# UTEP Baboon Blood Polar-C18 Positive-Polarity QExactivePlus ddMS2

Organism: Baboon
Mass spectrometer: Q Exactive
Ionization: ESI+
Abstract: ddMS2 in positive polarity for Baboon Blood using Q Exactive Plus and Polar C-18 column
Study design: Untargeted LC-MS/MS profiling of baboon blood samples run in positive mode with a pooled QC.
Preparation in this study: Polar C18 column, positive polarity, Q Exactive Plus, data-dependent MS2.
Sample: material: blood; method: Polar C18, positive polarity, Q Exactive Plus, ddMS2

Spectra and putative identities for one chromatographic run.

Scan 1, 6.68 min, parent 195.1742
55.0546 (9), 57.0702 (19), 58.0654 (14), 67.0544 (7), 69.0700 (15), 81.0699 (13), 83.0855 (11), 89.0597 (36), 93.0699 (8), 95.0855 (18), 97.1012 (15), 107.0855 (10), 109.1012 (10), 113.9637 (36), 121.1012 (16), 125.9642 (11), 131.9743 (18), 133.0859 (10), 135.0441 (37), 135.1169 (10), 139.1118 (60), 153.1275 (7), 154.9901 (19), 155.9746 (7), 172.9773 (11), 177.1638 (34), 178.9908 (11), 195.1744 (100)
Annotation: Composition C13H23O+; not identified further.
Peak formulas, by exact mass: 55.0546 C4H7+; 57.0702 C4H9+; 67.0544 C5H7+; 69.0700 C5H9+; 81.0699 C6H9+; 83.0855 C6H11+; 93.0699 C7H9+; 95.0855 C7H11+; 97.1012 C7H13+ (loss of C6H10O); 107.0855 C8H11+ (loss of C5H12O); 109.1012 C8H13+ (loss of C5H10O); 121.1012 C9H13+ (loss of C4H10O); 135.1169 C10H15+ (loss of C3H8O); 139.1118 C9H15O+ (loss of C4H8); 153.1275 C10H17O+ (loss of C3H6); 177.1638 C13H21+ (loss of H2O); 195.1744 C13H23O+ (precursor)

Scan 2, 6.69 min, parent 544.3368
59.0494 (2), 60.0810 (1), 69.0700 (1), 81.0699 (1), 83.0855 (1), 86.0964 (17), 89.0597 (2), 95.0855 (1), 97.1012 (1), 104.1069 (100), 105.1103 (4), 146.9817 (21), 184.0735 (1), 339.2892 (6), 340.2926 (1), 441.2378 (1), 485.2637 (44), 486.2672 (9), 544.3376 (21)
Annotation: C26H52NO7P, seen as [M+Na]+: LPC 18:1.
Peak formulas, by exact mass: 81.0699 C6H9+; 83.0855 C6H11+; 86.0964 C5H12N+; 95.0855 C7H11+; 97.1012 C7H13+; 104.1069 C5H14NO+; 146.9817 C2H5NaO4P+; 339.2892 C21H39O3+; 441.2378 C21H39NaO6P+; 485.2637 C23H43NaO7P+ (loss of C3H9N); 544.3376 C26H52NNaO7P+ (precursor)

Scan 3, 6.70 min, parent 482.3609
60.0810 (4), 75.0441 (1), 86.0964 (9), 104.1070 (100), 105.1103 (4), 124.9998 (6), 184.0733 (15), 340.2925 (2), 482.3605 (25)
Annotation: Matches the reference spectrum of LPC O-16:0: C24H52NO6P, ion [M+H]+.
Peak formulas, by exact mass: 60.0810 C3H10N+; 75.0441 C3H7O2+; 86.0964 C5H12N+; 104.1070 C5H14NO+; 124.9998 C2H6O4P+; 184.0733 C5H15NO4P+; 482.3605 C24H53NO6P+ (precursor)

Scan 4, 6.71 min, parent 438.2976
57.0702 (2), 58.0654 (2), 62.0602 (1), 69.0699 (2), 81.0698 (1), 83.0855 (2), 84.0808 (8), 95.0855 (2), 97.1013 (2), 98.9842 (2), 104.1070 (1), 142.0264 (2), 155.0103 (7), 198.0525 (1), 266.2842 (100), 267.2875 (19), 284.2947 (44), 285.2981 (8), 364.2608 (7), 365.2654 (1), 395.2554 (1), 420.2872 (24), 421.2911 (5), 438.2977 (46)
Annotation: [M+H]+ of LPE O-16:1, C21H44NO6P; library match, given at the level the spectrum supports.
Peak formulas, by exact mass: 81.0698 C6H9+; 83.0855 C6H11+; 84.0808 C5H10N+; 95.0855 C7H11+; 97.1013 C7H13+; 98.9842 H4O4P+; 142.0264 C2H9NO4P+; 155.0103 C3H8O5P+; 198.0525 C5H13NO5P+; 266.2842 C18H36N+; 284.2947 C18H38NO+; 364.2608 C18H39NO4P+ (loss of C3H6O2); 420.2872 C21H43NO5P+ (loss of H2O); 438.2977 C21H45NO6P+ (precursor)

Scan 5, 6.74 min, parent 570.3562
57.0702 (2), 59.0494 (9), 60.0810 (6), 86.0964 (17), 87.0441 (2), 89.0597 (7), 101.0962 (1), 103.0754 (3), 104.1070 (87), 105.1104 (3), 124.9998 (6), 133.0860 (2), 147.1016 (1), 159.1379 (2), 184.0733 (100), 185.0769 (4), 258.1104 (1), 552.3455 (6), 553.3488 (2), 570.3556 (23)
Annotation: LPC 22:5, C30H52NO7P, [M+H]+; lysophosphatidylcholine by its class-specific fragments. The chain is known only by its carbons and double bonds.
Peak formulas, by exact mass: 59.0494 C3H7O+; 60.0810 C3H10N+; 86.0964 C5H12N+; 104.1070 C5H14NO+; 124.9998 C2H6O4P+; 184.0733 C5H15NO4P+; 552.3455 C30H51NO6P+ (loss of H2O); 570.3556 C30H53NO7P+ (precursor)

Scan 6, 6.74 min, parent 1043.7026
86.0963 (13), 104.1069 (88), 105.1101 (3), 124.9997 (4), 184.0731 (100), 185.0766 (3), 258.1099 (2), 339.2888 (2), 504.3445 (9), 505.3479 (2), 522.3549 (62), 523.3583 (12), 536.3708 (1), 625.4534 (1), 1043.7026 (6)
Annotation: Composition C52H105N2O14P2+; not identified further.
Peak formulas, by exact mass: 86.0963 C5H12N+; 104.1069 C5H14NO+; 124.9997 C2H6O4P+; 184.0731 C5H15NO4P+; 504.3445 C26H51NO6P+; 1043.7026 C52H105N2O14P2+ (precursor)

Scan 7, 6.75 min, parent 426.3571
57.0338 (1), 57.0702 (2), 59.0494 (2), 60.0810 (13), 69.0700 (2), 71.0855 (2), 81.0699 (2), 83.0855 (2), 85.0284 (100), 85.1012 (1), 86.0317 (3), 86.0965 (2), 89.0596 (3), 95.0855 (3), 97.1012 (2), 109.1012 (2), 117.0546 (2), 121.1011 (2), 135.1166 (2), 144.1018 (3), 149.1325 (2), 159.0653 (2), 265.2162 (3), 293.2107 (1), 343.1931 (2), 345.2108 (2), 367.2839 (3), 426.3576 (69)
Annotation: Composition C25H48NO4+; not identified further. Likely class: Fatty Acyls.
Peak formulas, by exact mass: 60.0810 C3H10N+; 85.0284 C4H5O2+; 426.3576 C25H48NO4+ (precursor)

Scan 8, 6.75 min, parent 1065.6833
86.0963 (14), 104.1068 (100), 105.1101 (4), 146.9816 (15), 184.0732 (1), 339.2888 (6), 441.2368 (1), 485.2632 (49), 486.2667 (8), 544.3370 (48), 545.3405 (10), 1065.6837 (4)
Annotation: Composition C52H104N2NaO14P2+; not identified further.
Peak formulas, by exact mass: 86.0963 C5H12N+; 104.1068 C5H14NO+; 146.9816 C2H5NaO4P+; 1065.6837 C52H104N2NaO14P2+ (precursor)

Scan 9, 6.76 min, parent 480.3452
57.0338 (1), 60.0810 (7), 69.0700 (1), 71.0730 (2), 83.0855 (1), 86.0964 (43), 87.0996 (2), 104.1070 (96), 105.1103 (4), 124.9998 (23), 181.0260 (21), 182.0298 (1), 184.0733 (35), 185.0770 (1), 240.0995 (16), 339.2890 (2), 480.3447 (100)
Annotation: Composition C24H51NO6P+; not identified further. Likely class: Glycerophospholipids.
Peak formulas, by exact mass: 60.0810 C3H10N+; 86.0964 C5H12N+; 104.1070 C5H14NO+; 124.9998 C2H6O4P+; 181.0260 C5H10O5P+; 184.0733 C5H15NO4P+; 240.0995 C8H19NO5P+; 480.3447 C24H51NO6P+ (precursor)

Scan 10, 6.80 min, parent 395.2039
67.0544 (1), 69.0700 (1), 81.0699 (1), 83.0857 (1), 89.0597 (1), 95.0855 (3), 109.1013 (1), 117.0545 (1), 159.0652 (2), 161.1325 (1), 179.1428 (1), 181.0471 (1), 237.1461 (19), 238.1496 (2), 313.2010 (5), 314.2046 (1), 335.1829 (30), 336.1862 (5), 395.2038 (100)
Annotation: C19H32NaO7+; most likely C19H32O7 as [M+Na]+. No structure assigned.
Peak formulas, by exact mass: 81.0699 C6H9+; 95.0855 C7H11+; 159.0652 C7H11O4+; 161.1325 C12H17+; 181.0471 C7H10NaO4+; 237.1461 C12H22NaO3+; 313.2010 C17H29O5+ (loss of C2H3NaO2); 335.1829 C17H28NaO5+ (loss of C2H4O2); 395.2038 C19H32NaO7+ (precursor)

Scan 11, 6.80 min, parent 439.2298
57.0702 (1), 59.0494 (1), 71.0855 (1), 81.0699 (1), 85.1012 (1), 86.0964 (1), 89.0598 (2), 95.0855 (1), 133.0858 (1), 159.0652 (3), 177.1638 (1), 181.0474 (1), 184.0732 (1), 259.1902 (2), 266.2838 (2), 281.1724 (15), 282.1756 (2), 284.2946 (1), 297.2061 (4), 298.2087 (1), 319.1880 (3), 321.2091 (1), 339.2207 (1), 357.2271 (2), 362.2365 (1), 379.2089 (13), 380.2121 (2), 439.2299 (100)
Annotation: Composition C21H36NaO8+; not identified further.
Peak formulas, by exact mass: 57.0702 C4H9+; 59.0494 C3H7O+; 71.0855 C5H11+; 81.0699 C6H9+; 85.1012 C6H13+; 89.0598 C4H9O2+; 95.0855 C7H11+; 133.0858 C6H13O3+; 159.0652 C7H11O4+; 177.1638 C13H21+; 181.0474 C7H10NaO4+; 259.1902 C14H27O4+; 281.1724 C14H26NaO4+; 297.2061 C17H29O4+; 319.1880 C17H28NaO4+; 357.2271 C19H33O6+ (loss of C2H3NaO2); 379.2089 C19H32NaO6+ (loss of C2H4O2); 439.2299 C21H36NaO8+ (precursor)

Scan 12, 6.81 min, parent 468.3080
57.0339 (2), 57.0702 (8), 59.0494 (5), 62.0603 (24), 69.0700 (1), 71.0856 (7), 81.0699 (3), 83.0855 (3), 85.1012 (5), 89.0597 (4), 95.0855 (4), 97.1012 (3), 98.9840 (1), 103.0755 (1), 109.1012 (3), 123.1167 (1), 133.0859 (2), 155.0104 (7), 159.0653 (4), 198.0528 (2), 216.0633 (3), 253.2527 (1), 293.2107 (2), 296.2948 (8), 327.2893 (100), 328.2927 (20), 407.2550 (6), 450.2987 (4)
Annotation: Fragments are those of a lysophosphatidylethanolamine. Mass fits LPE 17:0, C22H46NO7P, as [M+H]+. Branching and the place of the chain on the backbone are not determined.
Peak formulas, by exact mass: 57.0702 C4H9+; 59.0494 C3H7O+; 62.0603 C2H8NO+; 71.0856 C5H11+; 85.1012 C6H13+; 95.0855 C7H11+; 155.0104 C3H8O5P+; 159.0653 C7H11O4+; 296.2948 C19H38NO+; 327.2893 C20H39O3+; 407.2550 C20H40O6P+ (loss of C2H7NO)

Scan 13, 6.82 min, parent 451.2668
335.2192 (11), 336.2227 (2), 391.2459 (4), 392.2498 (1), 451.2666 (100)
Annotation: C23H40NaO7+; most likely C23H40O7 as [M+Na]+. No structure assigned.
Peak formulas, by exact mass: 335.2192 C18H32NaO4+; 391.2459 C21H36NaO5+ (loss of C2H4O2); 451.2666 C23H40NaO7+ (precursor)

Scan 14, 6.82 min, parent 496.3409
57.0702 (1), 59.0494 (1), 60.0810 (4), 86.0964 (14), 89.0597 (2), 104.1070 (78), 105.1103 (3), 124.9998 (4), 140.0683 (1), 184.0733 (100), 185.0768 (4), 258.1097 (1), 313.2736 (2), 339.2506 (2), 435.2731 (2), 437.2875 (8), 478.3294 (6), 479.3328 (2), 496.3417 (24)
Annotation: LPC 16:0, C24H50NO7P, [M+H]+; lysophosphatidylcholine by its class-specific fragments.
Peak formulas, by exact mass: 60.0810 C3H10N+; 86.0964 C5H12N+; 104.1070 C5H14NO+; 124.9998 C2H6O4P+; 184.0733 C5H15NO4P+; 478.3294 C24H49NO6P+ (loss of H2O); 496.3417 C24H51NO7P+ (precursor)

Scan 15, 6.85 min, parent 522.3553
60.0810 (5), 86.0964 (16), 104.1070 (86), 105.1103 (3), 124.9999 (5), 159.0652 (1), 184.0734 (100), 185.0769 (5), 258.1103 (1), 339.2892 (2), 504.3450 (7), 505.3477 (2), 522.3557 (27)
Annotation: lysophosphatidylcholine; LPC 18:1; C26H52NO7P; [M+H]+. Double-bond position and branching are not determined.
Peak formulas, by exact mass: 60.0810 C3H10N+; 86.0964 C5H12N+; 104.1070 C5H14NO+; 124.9999 C2H6O4P+; 184.0734 C5H15NO4P+; 504.3450 C26H51NO6P+ (loss of H2O); 522.3557 C26H53NO7P+ (precursor)

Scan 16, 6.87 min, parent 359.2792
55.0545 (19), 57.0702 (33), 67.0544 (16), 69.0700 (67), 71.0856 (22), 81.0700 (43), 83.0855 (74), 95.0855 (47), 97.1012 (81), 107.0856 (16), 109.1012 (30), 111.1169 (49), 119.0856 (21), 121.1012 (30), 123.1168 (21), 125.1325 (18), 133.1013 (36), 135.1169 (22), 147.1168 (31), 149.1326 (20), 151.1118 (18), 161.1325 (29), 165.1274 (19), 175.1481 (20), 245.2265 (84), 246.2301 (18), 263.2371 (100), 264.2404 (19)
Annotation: C20H39O5+; most likely C20H38O5 as [M+H]+. No structure assigned.
Peak formulas, by exact mass: 55.0545 C4H7+; 57.0702 C4H9+; 67.0544 C5H7+; 69.0700 C5H9+; 71.0856 C5H11+; 81.0700 C6H9+; 83.0855 C6H11+; 95.0855 C7H11+; 97.1012 C7H13+; 107.0856 C8H11+; 109.1012 C8H13+; 111.1169 C8H15+; 119.0856 C9H11+; 121.1012 C9H13+; 123.1168 C9H15+; 125.1325 C9H17+; 133.1013 C10H13+; 135.1169 C10H15+; 147.1168 C11H15+; 149.1326 C11H17+; 151.1118 C10H15O+; 161.1325 C12H17+; 165.1274 C11H17O+; 175.1481 C13H19+; 245.2265 C18H29+; 263.2371 C18H31O+ (loss of C2H8O4)

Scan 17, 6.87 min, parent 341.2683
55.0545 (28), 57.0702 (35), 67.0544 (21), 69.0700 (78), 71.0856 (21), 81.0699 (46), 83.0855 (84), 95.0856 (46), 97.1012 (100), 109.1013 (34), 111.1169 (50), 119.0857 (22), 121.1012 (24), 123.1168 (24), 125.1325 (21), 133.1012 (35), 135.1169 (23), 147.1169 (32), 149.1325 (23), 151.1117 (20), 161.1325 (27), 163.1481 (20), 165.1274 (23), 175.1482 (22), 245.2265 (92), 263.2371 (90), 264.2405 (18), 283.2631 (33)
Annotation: Composition C20H37O4+; not identified further.
Peak formulas, by exact mass: 55.0545 C4H7+; 57.0702 C4H9+; 67.0544 C5H7+; 69.0700 C5H9+; 71.0856 C5H11+; 81.0699 C6H9+; 83.0855 C6H11+; 95.0856 C7H11+; 97.1012 C7H13+; 109.1013 C8H13+; 111.1169 C8H15+; 119.0857 C9H11+; 121.1012 C9H13+; 123.1168 C9H15+; 125.1325 C9H17+; 133.1012 C10H13+; 135.1169 C10H15+; 147.1169 C11H15+; 149.1325 C11H17+; 151.1117 C10H15O+; 161.1325 C12H17+; 163.1481 C12H19+; 165.1274 C11H17O+; 175.1482 C13H19+; 245.2265 C18H29+ (loss of C2H8O4); 263.2371 C18H31O+ (loss of C2H6O3); 283.2631 C18H35O2+ (loss of C2H2O2)

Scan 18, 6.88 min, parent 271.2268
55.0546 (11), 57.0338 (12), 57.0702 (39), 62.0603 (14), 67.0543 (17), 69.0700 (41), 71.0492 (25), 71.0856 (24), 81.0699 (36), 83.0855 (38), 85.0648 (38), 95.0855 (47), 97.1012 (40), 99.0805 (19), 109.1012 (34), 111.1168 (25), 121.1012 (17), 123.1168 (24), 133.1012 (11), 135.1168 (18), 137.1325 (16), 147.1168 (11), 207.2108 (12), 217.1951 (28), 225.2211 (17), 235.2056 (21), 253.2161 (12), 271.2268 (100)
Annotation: Composition C16H31O3+; not identified further.
Peak formulas, by exact mass: 55.0546 C4H7+; 57.0338 C3H5O+; 57.0702 C4H9+; 67.0543 C5H7+; 69.0700 C5H9+; 71.0492 C4H7O+; 71.0856 C5H11+; 81.0699 C6H9+; 83.0855 C6H11+; 85.0648 C5H9O+; 95.0855 C7H11+; 97.1012 C7H13+; 99.0805 C6H11O+; 109.1012 C8H13+; 111.1168 C8H15+; 121.1012 C9H13+; 123.1168 C9H15+; 133.1012 C10H13+; 135.1168 C10H15+; 137.1325 C10H17+; 147.1168 C11H15+; 207.2108 C15H27+ (loss of CH2O2 + H2O); 217.1951 C16H25+ (loss of 3 H2O); 225.2211 C15H29O+ (loss of CH2O2); 235.2056 C16H27O+ (loss of 2 H2O); 253.2161 C16H29O2+ (loss of H2O); 271.2268 C16H31O3+ (precursor)

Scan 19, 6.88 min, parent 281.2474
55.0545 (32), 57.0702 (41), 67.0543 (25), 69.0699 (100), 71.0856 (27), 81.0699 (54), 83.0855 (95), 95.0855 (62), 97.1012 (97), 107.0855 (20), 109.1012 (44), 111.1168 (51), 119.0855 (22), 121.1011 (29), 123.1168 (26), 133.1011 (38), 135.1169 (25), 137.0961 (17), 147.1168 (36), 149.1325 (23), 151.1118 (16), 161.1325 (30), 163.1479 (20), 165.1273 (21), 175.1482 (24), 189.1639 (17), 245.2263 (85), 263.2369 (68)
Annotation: Composition C18H33O2+; not identified further.
Peak formulas, by exact mass: 55.0545 C4H7+; 57.0702 C4H9+; 67.0543 C5H7+; 69.0699 C5H9+; 71.0856 C5H11+; 81.0699 C6H9+; 83.0855 C6H11+; 95.0855 C7H11+; 97.1012 C7H13+; 107.0855 C8H11+; 109.1012 C8H13+; 111.1168 C8H15+; 119.0855 C9H11+; 121.1011 C9H13+; 123.1168 C9H15+; 133.1011 C10H13+; 135.1169 C10H15+; 137.0961 C9H13O+; 147.1168 C11H15+; 149.1325 C11H17+; 151.1118 C10H15O+; 163.1479 C12H19+; 165.1273 C11H17O+; 245.2263 C18H29+ (loss of 2 H2O); 263.2369 C18H31O+ (loss of H2O)

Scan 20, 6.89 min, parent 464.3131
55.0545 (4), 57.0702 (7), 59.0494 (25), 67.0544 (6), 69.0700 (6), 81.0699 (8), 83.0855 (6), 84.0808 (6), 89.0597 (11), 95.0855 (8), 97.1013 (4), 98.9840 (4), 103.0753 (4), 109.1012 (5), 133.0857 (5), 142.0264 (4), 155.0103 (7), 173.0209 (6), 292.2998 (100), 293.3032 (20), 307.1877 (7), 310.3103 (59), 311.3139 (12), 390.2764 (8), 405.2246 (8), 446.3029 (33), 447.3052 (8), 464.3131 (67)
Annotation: Level 3: C23H46NO6P | [M+H]+ | LPE O-18:2 or isomer.
Peak formulas, by exact mass: 81.0699 C6H9+; 83.0855 C6H11+; 84.0808 C5H10N+; 95.0855 C7H11+; 97.1013 C7H13+; 98.9840 H4O4P+; 109.1012 C8H13+; 142.0264 C2H9NO4P+; 155.0103 C3H8O5P+; 173.0209 C3H10O6P+; 292.2998 C20H38N+; 310.3103 C20H40NO+; 390.2764 C20H41NO4P+ (loss of C3H6O2); 446.3029 C23H45NO5P+ (loss of H2O); 464.3131 C23H47NO6P+ (precursor)

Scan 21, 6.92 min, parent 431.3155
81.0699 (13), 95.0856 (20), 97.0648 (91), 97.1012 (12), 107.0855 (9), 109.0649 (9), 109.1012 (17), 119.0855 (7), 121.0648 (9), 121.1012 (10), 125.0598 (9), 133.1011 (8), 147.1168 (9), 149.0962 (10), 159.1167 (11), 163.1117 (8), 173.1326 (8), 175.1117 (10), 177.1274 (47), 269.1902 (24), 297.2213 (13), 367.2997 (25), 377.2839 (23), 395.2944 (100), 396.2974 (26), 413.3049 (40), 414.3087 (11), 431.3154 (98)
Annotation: C27H42O4, [M+H]+, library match (level 2). SMILES CC(CCCC(C)C1CCC2C3C(O)CC4=CC(=O)CCC4(C)C3CCC12C)C(=O)O Stereochemistry is not determined.
Peak formulas, by exact mass: 81.0699 C6H9+; 95.0856 C7H11+; 97.0648 C6H9O+; 107.0855 C8H11+; 109.1012 C8H13+; 119.0855 C9H11+; 121.1012 C9H13+; 125.0598 C7H9O2+; 133.1011 C10H13+; 147.1168 C11H15+; 149.0962 C10H13O+; 159.1167 C12H15+; 163.1117 C11H15O+; 173.1326 C13H17+; 175.1117 C12H15O+; 177.1274 C12H17O+; 269.1902 C19H25O+; 297.2213 C21H29O+; 367.2997 C26H39O+ (loss of CH2O2 + H2O); 377.2839 C27H37O+ (loss of 3 H2O); 395.2944 C27H39O2+ (loss of 2 H2O); 413.3049 C27H41O3+ (loss of H2O); 431.3154 C27H43O4+ (precursor)

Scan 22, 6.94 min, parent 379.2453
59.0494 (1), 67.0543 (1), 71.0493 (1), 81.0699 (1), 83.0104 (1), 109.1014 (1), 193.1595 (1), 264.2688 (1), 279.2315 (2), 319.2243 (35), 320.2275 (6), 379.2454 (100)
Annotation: C20H36NaO5+; most likely C20H36O5 as [M+Na]+. No structure assigned.
Peak formulas, by exact mass: 279.2315 C18H31O2+; 319.2243 C18H32NaO3+ (loss of C2H4O2); 379.2454 C20H36NaO5+ (precursor)
Chance of each structure for C20H36O5 [M+Na]+: 13-acetyloxy-12-hydroxyoctadec-9-enoic acid, CCCCCC(OC(C)=O)C(O)CC=CCCCCCCCC(=O)O, p=0.07; CCCCCCCCCCCCC(OC(C)=O)C1(O)C(O)C=CC1O, p=0.05; none of these, p=0.88
